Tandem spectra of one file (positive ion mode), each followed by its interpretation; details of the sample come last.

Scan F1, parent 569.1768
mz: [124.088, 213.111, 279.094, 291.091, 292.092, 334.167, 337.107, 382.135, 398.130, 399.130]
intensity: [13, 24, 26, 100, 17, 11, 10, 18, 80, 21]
ann: ["C6H10N3+", null, null, null, null, null, null, null, null, null]
What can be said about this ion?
Ion C25H29N8O4S2+, likely [M+H]+ of C25H28N8O4S2; structure open. Likely class: Benzene and substituted derivatives. tR 246 s.
Ranked candidates for C25H28N8O4S2 [M+H]+: 0.15 Cc1cc(C)nc(NS(=O)(=O)c2ccc(NCNc3ccc(S(=O)(=O)Nc4nc(C)cc(C)n4)cc3)cc2)n1 (in silico); 0.05 Cc1cc(NS(=O)(=O)c2ccc(NCNc3ccc(S(=O)(=O)Nc4cc(C)nc(C)n4)cc3)cc2)nc(C)n1 (in silico); 0.80 none of these

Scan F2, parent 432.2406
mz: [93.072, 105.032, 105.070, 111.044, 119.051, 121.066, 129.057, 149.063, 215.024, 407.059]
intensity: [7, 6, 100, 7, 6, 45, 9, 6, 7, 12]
ann: ["C7H9+", null, "C8H9+", "C6H7O2+", "C8H7O+", "C8H9O+", null, null, null, null]
Identity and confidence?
Ion C24H34NO6+, likely [M+NH4]+ of C24H30O6; structure open. tR 323 s.

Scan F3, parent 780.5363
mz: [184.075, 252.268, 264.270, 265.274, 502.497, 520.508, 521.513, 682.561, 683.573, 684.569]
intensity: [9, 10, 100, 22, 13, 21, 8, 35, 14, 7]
ann: ["C12H10NO+", "C17H34N+", "C18H34N+", null, "C34H64NO+", "C34H66NO2+", null, "C40H76NO7+", null, null]
What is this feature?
Ion C40H78NO11S+, likely [M+H]+ of C40H77NO11S; structure open. Likely class: Sphingolipids. tR 496 s.

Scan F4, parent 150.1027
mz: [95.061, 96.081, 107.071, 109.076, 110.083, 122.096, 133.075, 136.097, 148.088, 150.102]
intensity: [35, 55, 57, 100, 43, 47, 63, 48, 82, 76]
ann: ["C5H7N2+", "C6H10N+", null, "C6H9N2+", null, null, "C8H9N2+", null, null, "C8H12N3+ (precursor)"]
What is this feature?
Tentative composition C8H12N3+. tR 732 s.

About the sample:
Acquired on: maXis
Study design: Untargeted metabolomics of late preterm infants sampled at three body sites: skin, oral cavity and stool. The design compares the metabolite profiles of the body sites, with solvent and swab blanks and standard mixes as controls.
Run type: blank
Method: C18 RP-UPLC maXis Impact positive mode
